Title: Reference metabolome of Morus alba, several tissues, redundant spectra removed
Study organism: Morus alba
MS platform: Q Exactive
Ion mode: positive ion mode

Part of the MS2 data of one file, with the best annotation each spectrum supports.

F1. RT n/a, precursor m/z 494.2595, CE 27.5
MAIN PEAKS (over 15%): 211.1693 [C13H23O2+],315.1223,99.0446 [C5H7O2+],297.1123,71.0499 [C4H7O+]. OTHER PEAKS (up to 15%): 135.1170 [C10H15+],147.0443 [C9H7O2+],95.0860 [C7H11+],247.0968 [C14H15O4+],187.0750 [C12H11O2+],193.1593 [C13H21O+],175.1478 [C13H19+],85.0291 [C4H5O2+],107.0860 [C8H11+].
-> C22H40NO11+; most likely C22H36O11 as [M+NH4]+. No structure assigned. Confidence 0.94.

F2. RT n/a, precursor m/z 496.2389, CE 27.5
MAIN PEAKS (over 15%): 127.1119 [C8H15O+],85.0290 [C4H5O2+]. OTHER PEAKS (up to 15%): 145.1223 [C8H17O2+],127.0392 [C6H7O3+],97.0289 [C5H5O2+],109.1014 [C8H13+],69.0343 [C4H5O+],81.0341 [C5H5O+],71.0499 [C4H7O+],231.1595 [C12H23O4+],73.0655 [C4H9O+],109.0287 [C6H5O2+],87.0082 [C3H3O3+],105.0186 [C3H5O4+].
-> C21H38NO12+; most likely C21H34O12 as [M+NH4]+. No structure assigned. Confidence 0.97.

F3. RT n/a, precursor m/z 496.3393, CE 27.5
MAIN PEAKS (over 15%): 184.0733 [C5H15NO4P+],104.1074 [C5H14NO+],86.0970 [C5H12N+],125.0000 [C2H6O4P+],496.3395 [C24H51NO7P+ precursor],60.0816 [C3H10N+]. OTHER PEAKS (up to 15%): 478.3302 [C24H49NO6P+ (loss of H2O)],71.0738.
-> Fragments are those of a lysophosphatidylcholine. Mass fits LPC 16:0, C24H50NO7P, as [M+H]+.

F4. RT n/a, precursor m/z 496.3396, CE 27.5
MAIN PEAKS (over 15%): 184.0733 [C5H15NO4P+],86.0970 [C5H12N+],125.0000 [C2H6O4P+]. OTHER PEAKS (up to 15%): 60.0816 [C3H10N+].
-> Level 3: LPC 16:0 | C24H50NO7P | [M+H]+.

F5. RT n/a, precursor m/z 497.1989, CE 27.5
MAIN PEAKS (over 15%): 497.1993 [C22H34NaO11+ precursor],453.2094 [C21H34NaO9+ (loss of CO2)]. OTHER PEAKS (up to 15%): 411.1975,95.0496 [C6H7O+],289.0533 [C9H14NaO9+],479.1866,249.1464 [C13H22NaO3+],107.0856 [C8H11+],303.0511,435.1991 [C21H32NaO8+ (loss of CH2O3)],93.0705 [C7H9+],81.0706 [C6H9+],67.0551 [C5H7+],69.0342 [C4H5O+].
-> C22H34NaO11+; most likely C22H34O11 as [M+Na]+. No structure assigned. Confidence 0.93.

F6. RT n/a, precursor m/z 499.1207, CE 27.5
MAIN PEAKS (over 15%): 499.1207 [C23H24NaO11+ precursor],455.1311 [C22H24NaO9+ (loss of CO2)]. OTHER PEAKS (up to 15%): 251.0674 [C14H12NaO3+],271.0420 [C9H12NaO8+],413.1198,227.0523 [C8H12NaO6+],91.0548 [C7H7+],81.0706 [C6H9+].
-> C23H24NaO11+; most likely C23H24O11 as [M+Na]+. No structure assigned. Confidence 0.97.
Candidates for C23H24O11 [M+Na]+, with the chance of each: O=C(O)CC(=O)OCC1OC(Oc2ccccc2COC(=O)c2ccccc2)C(O)C(O)C1O (in silico) 20% | not listed 80%

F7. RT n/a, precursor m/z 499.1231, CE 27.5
MAIN PEAKS (over 15%): 163.0389 [C9H7O3+],135.0440 [C8H7O2+]. OTHER PEAKS (up to 15%): 145.0284 [C9H5O2+],319.0809 [C16H15O7+ (loss of C9H8O4)],117.0337 [C8H5O+],89.0391 [C7H5+].
-> Neutral formula C25H24O12 ([M+H-H2O]+); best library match Isochlorogenic acid A, SMILES c1(O)cc(C=CC(=O)OC2CC(O)(C(=O)O)CC(OC(=O)C=Cc3ccc(O)c(O)c3)C2O)ccc1O. The isomer Cynarin (O=C(C=Cc1ccc(O)c(O)c1)OC1CC(OC(=O)C=Cc2ccc(O)c(O)c2)(C(=O)O)CC(O)C1O) fits about as well. Compound class: Organic oxygen compounds / Organooxygen compounds.

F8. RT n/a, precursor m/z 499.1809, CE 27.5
MAIN PEAKS (over 15%): 151.0389 [C8H7O3+],251.1278 [C14H19O4+]. OTHER PEAKS (up to 15%): 233.1172 [C14H17O3+],187.0752 [C12H11O2+],167.0339 [C8H7O4+],123.0441 [C7H7O2+],81.0705 [C6H9+],85.0290 [C4H5O2+].
-> The ion is C23H31O12+. Confidence 0.98.

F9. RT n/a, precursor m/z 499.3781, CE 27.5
MAIN PEAKS (over 15%): 439.3572 [C30H47O2+ (loss of C2H4O2)],109.1015 [C8H13+],95.0860 [C7H11+],123.1172 [C9H15+],81.0705 [C6H9+],107.0861 [C8H11+],121.1015 [C9H13+],119.0858 [C9H11+],133.1016 [C10H13+],217.1589 [C15H21O+],93.0705 [C7H9+],105.0704 [C8H9+],67.0550 [C5H7+],69.0706 [C5H9+].
-> The ion is C32H51O4+. Likely class: Prenol lipids. Confidence 1.00.

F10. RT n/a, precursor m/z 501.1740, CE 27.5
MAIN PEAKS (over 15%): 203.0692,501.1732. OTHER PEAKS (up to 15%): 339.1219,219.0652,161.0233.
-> No confident match or formula.

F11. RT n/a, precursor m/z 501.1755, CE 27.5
MAIN PEAKS (over 15%): 203.0702 [C12H11O3+]. OTHER PEAKS (up to 15%): 161.0234 [C9H5O3+],339.1225 [C20H19O5+ (loss of C6H10O5)].
-> The ion is C26H29O10+. Likely class: Flavonoids. Confidence 0.96.

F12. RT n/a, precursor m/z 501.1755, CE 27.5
MAIN PEAKS (over 15%): 203.0702 [C12H11O3+]. OTHER PEAKS (up to 15%): 161.0234 [C9H5O3+],339.1225 [C20H19O5+ (loss of C6H10O5)].
-> The ion is C26H29O10+. Likely class: Flavonoids. Confidence 0.96.

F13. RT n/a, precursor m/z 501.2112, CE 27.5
MAIN PEAKS (over 15%): 203.1065 [C13H15O2+],171.0803 [C12H11O+],143.0855 [C11H11+],229.1223 [C15H17O2+]. OTHER PEAKS (up to 15%): 339.1591 [C21H23O4+ (loss of C6H10O5)],128.0620 [C10H8+•],85.0290 [C4H5O2+],185.0961 [C13H13O+],281.0799.
-> The ion is C27H33O9+. Confidence 0.96.

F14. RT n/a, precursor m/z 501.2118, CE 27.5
MAIN PEAKS (over 15%): 203.1067 [C13H15O2+],171.0805 [C12H11O+],143.0856 [C11H11+]. OTHER PEAKS (up to 15%): 339.1591 [C21H23O4+ (loss of C6H10O5)],85.0291 [C4H5O2+],128.0623,69.0344 [C4H5O+],123.0441 [C7H7O2+],229.1226 [C15H17O2+],185.0954 [C13H13O+],203.0697 [C12H11O3+],149.0600 [C9H9O2+],189.0912 [C12H13O2+].
-> The ion is C27H33O9+. Confidence 0.96.

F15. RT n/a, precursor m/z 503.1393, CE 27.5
MAIN PEAKS (over 15%): 341.0870 [C15H17O9+ (loss of C6H10O5)],221.0446 [C11H9O5+],191.0337 [C10H7O4+],245.0441 [C13H9O5+],179.0336 [C9H7O4+],231.0652 [C13H11O4+],305.0646,323.0755,287.0547,203.0337 [C11H7O4+],275.0547 [C14H11O6+]. OTHER PEAKS (up to 15%): 137.0597,85.0289,175.0389 [C10H7O3+].
-> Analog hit: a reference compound | O=c1ccc2c(O)c(C3OC(CO)C(O)C(O)C3O)c(O)c(OC3OC(CO)C(O)C(O)C3O)c2o1 | [M+H]+ | delta -15.9949 | -O. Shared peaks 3, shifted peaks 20. Ion C21H27O14+, neutral C21H26O14. Likely change: one oxygen fewer (a deoxy form). The scaffold is a hypothesis.

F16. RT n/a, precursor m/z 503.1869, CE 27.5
MAIN PEAKS (over 15%): 207.0764 [C10H11N2O3+],341.1342 [C15H21N2O7+ (loss of C6H10O5)],323.1235 [C15H19N2O6+ (loss of C6H12O6)],81.0341 [C5H5O+],69.0343 [C4H5O+],85.0290 [C4H5O2+]. OTHER PEAKS (up to 15%): 161.0708 [C9H9N2O+],97.0290 [C5H5O2+],99.0445 [C5H7O2+],189.0656 [C10H9N2O2+],163.0864 [C9H11N2O+],71.0499 [C4H7O+],133.0760 [C8H9N2+],191.0816 [C10H11N2O2+].
-> C21H31N2O12+; most likely C21H30N2O12 as [M+H]+. No structure assigned. Confidence 0.92.

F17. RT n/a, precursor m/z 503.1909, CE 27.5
MAIN PEAKS (over 15%): 203.0703 [C12H11O3+],323.1278 [C20H19O4+ (loss of C6H12O6)],167.0340 [C8H7O4+]. OTHER PEAKS (up to 15%): 205.0858 [C12H13O3+],161.0236 [C9H5O3+],147.0440 [C9H7O2+],341.1369,161.0599 [C10H9O2+],149.0231 [C8H5O3+],267.0653 [C16H11O4+],85.0289 [C4H5O2+],147.0803 [C10H11O+],221.0806 [C12H13O4+],81.0704 [C6H9+].
-> The ion is C26H31O10+. Confidence 1.00.

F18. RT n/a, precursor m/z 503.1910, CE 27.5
MAIN PEAKS (over 15%): 203.0702 [C12H11O3+],323.1276 [C20H19O4+ (loss of C6H12O6)]. OTHER PEAKS (up to 15%): 161.0233 [C9H5O3+],167.0340 [C8H7O4+],147.0441 [C9H7O2+],147.0806 [C10H11O+],161.0595 [C10H9O2+],185.0594 [C12H9O2+],221.0807 [C12H13O4+].
-> The ion is C26H31O10+. Confidence 1.00.

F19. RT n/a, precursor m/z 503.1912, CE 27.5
MAIN PEAKS (over 15%): 137.0597 [C8H9O2+],175.0755 [C11H11O2+],311.1278 [C19H19O4+ (loss of C7H12O6)],323.1278 [C20H19O4+ (loss of C6H12O6)]. OTHER PEAKS (up to 15%): 161.0597 [C10H9O2+],291.1017 [C19H15O3+],251.1065 [C17H15O2+],219.0805 [C16H11O+],199.0752 [C13H11O2+],187.0755 [C12H11O2+],279.1013 [C18H15O3+],85.0290 [C4H5O2+],231.0807 [C17H11O+],191.0858 [C15H11+].
-> [M+H-H2O]+ of Dehydrodiconiferyl alcohol 4-O-beta-D-glucopyranoside (C26H32O11); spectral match. COc1cc(C2Oc3c(OC)cc(C=CCO)cc3C2CO)ccc1OC1OC(CO)C(O)C(O)C1O No standard was run, so an isomer is possible.

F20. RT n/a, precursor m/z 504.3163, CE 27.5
MAIN PEAKS (over 15%): 504.3165 [C25H46NO9+ precursor],486.3061 [C25H44NO8+ (loss of H2O)],252.2321 [C16H30NO+],312.2527,250.2529 [C17H32N+],137.0598 [C8H9O2+]. OTHER PEAKS (up to 15%): 81.0705 [C6H9+],276.2324 [C18H30NO+],67.0550 [C5H7+],294.2431 [C18H32NO2+],70.0659 [C4H8N+],95.0860 [C7H11+],138.0632,330.2632.
-> The ion is C25H46NO9+. Confidence 0.99.

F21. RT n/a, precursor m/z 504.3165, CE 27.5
MAIN PEAKS (over 15%): 504.3164 [C25H46NO9+ precursor],486.3060 [C25H44NO8+ (loss of H2O)],250.2529 [C17H32N+],252.2323 [C16H30NO+]. OTHER PEAKS (up to 15%): 312.2531 [C18H34NO3+ (loss of C7H12O6)],276.2321 [C18H30NO+],81.0706 [C6H9+],67.0550 [C5H7+],294.2428 [C18H32NO2+],468.2955 [C25H42NO7+ (loss of 2 H2O)],95.0861 [C7H11+],70.0659 [C4H8N+],330.2632,354.2632.
-> The ion is C25H46NO9+. Confidence 0.99.

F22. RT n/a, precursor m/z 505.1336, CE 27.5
MAIN PEAKS (over 15%): 257.0806 [C15H13O4+],153.0181 [C7H5O4+],171.0287 [C7H7O5+],131.0491 [C9H7O+]. OTHER PEAKS (up to 15%): 85.0290 [C4H5O2+],103.0546 [C8H7+],67.0185 [C4H3O+],81.0342 [C5H5O+].
-> The ion is C24H25O12+. Confidence 1.00.

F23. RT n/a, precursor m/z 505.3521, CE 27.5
MAIN PEAKS (over 15%): 81.0706 [C6H9+],67.0551 [C5H7+],93.0705 [C7H9+],91.0550 [C7H7+],79.0549 [C6H7+],105.0704 [C8H9+],469.3315 [C30H45O4+ (loss of 2 H2O)],487.3421 [C30H47O5+ (loss of H2O)],95.0861 [C7H11+],107.0860 [C8H11+],55.0551 [C4H7+],69.0707 [C5H9+],119.0859 [C9H11+],131.0858 [C10H11+].
-> The ion is C30H49O6+. Confidence 1.00.

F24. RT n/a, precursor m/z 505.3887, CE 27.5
MAIN PEAKS (over 15%): 81.0341 [C5H5O+],505.3894 [C31H53O5+ precursor],193.1224 [C12H17O2+],57.0707 [C4H9+],81.0706 [C6H9+],71.0863 [C5H11+],83.0861 [C6H11+],67.0550 [C5H7+],95.0861 [C7H11+],95.0497 [C6H7O+],91.0548 [C7H7+],85.1018 [C6H13+],109.1015 [C8H13+],105.0703 [C8H9+].
-> The ion is C31H53O5+. Confidence 0.97.

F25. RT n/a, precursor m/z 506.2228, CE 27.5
MAIN PEAKS (over 15%): 195.1380 [C12H19O2+],223.1328 [C13H19O3+],177.1274 [C12H17O+],85.0290 [C4H5O2+],137.0961 [C9H13O+],127.0390 [C6H7O3+],241.1431 [C13H21O4+],105.0185 [C3H5O4+],109.0287 [C6H5O2+],87.0081 [C3H3O3+],97.0289 [C5H5O2+],69.0342 [C4H5O+],135.1168 [C10H15+],81.0342 [C5H5O+].
-> The ion is C22H36NO12+. Confidence 1.00.

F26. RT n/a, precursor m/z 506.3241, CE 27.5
MAIN PEAKS (over 15%): 184.0732 [C5H15NO4P+],86.0970 [C5H12N+],124.9999 [C2H6O4P+]. OTHER PEAKS (up to 15%): 60.0816 [C3H10N+].
-> Level 3: LPC 17:2 | C25H48NO7P | [M+H]+.

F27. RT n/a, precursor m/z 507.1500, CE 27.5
MAIN PEAKS (over 15%): 107.0495 [C7H7O+],259.0965 [C15H15O4+],85.0290 [C4H5O2+]. OTHER PEAKS (up to 15%): 127.0391 [C6H7O3+],149.0597 [C9H9O2+],69.0342 [C4H5O+],81.0341 [C5H5O+],97.0289 [C5H5O2+],153.0545 [C8H9O3+],95.0860 [C7H11+],81.0705 [C6H9+],105.0189 [C3H5O4+],109.0288 [C6H5O2+],301.1067 [C17H17O5+].
-> C24H27O12+; most likely C24H26O12 as [M+H]+. No structure assigned. Confidence 0.98.

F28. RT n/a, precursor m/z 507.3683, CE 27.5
MAIN PEAKS (over 15%): 67.0550 [C5H7+],81.0706 [C6H9+],109.1015 [C8H13+],93.0704 [C7H9+],95.0861 [C7H11+],79.0549 [C6H7+],229.1435 [C12H21O4+],91.0548 [C7H7+],107.0859 [C8H11+],489.3568 [C30H49O5+ (loss of H2O)],55.0551 [C4H7+],121.1013 [C9H13+],83.0862 [C6H11+],69.0707 [C5H9+].
-> The ion is C30H51O6+. Confidence 0.99.

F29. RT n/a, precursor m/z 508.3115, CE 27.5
MAIN PEAKS (over 15%): 508.3114 [C24H46NO10+ precursor],328.2481 [C18H34NO4+ (loss of C6H12O6)],346.2585 [C18H36NO5+ (loss of C6H10O5)],284.2221 [C16H30NO3+],222.2216 [C15H28N+],248.2011 [C16H26NO+],81.0706 [C6H9+],85.0291 [C4H5O2+],95.0860 [C7H11+]. OTHER PEAKS (up to 15%): 67.0551 [C5H7+],310.2372 [C18H32NO3+ (loss of C6H14O7)],69.0343 [C4H5O+],266.2475 [C17H32NO+],70.0660 [C4H8N+].
-> The ion is C24H46NO10+. Confidence 0.98.

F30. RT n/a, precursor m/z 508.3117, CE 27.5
MAIN PEAKS (over 15%): 508.3119 [C24H46NO10+ precursor],346.2589 [C18H36NO5+ (loss of C6H10O5)],328.2483 [C18H34NO4+ (loss of C6H12O6)],310.2377 [C18H32NO3+ (loss of C6H14O7)]. OTHER PEAKS (up to 15%): 248.2373 [C17H30N+],250.2169 [C16H28NO+],472.2907 [C24H42NO8+ (loss of 2 H2O)],70.0659 [C4H8N+],490.3010 [C24H44NO9+ (loss of H2O)],81.0705 [C6H9+],85.0290 [C4H5O2+],67.0551 [C5H7+],96.0813 [C6H10N+],266.2480 [C17H32NO+].
-> C24H46NO10+; most likely C24H45NO10 as [M+H]+. No structure assigned. Confidence 0.94.
Candidates for C24H45NO10 [M+H]+, with the chance of each: CC1NC(CCC(O)CCCCCCC(CC(=O)O)OC2OC(CO)C(O)C(O)C2O)CCC1O (in silico) 9% | O=C(O)CC(CCCCCCCCCC1CCC(O)C(CO)N1)OC1OC(CO)C(O)C(O)C1O 5% | CC1NC(CCC(O)CCCCCCC(O)CC(=O)O)CCC1OC1OC(CO)C(O)C(O)C1O (in silico) 3% | not listed 83%

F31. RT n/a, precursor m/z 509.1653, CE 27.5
MAIN PEAKS (over 15%): 261.1121 [C15H17O4+],231.0653 [C13H11O4+]. OTHER PEAKS (up to 15%): 205.0497 [C11H9O4+],175.0390 [C10H7O3+],217.0494 [C12H9O4+],203.0339 [C11H7O4+].
-> The ion is C24H29O12+. Confidence 0.99.

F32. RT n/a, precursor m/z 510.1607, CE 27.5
MAIN PEAKS (over 15%): 91.0548 [C7H7+]. OTHER PEAKS (up to 15%): 127.0391 [C6H7O3+],85.0290 [C4H5O2+],97.0289 [C5H5O2+],69.9637,69.0342 [C4H5O+],109.0287 [C6H5O2+],145.0493 [C6H9O4+],81.0342 [C5H5O+],105.0185 [C3H5O4+],87.0083 [C3H3O3+].
-> C23H28NO12+; most likely C23H24O12 as [M+NH4]+. No structure assigned. Confidence 0.97.

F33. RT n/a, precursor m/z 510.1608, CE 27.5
MAIN PEAKS (over 15%): 91.0548 [C7H7+],85.0290 [C4H5O2+],97.0288 [C5H5O2+]. OTHER PEAKS (up to 15%): 335.0913 [C20H15O5+ (loss of C3H13NO7)],269.0821 [C16H13O4+],127.0392 [C6H7O3+],87.0082 [C3H3O3+],145.0499 [C6H9O4+],69.0344 [C4H5O+],353.1042,81.0342 [C5H5O+],55.0551 [C4H7+],100.1128,109.0288 [C6H5O2+].
-> C23H28NO12+; most likely C23H24O12 as [M+NH4]+. No structure assigned. Likely class: Organooxygen compounds. Confidence 0.96.
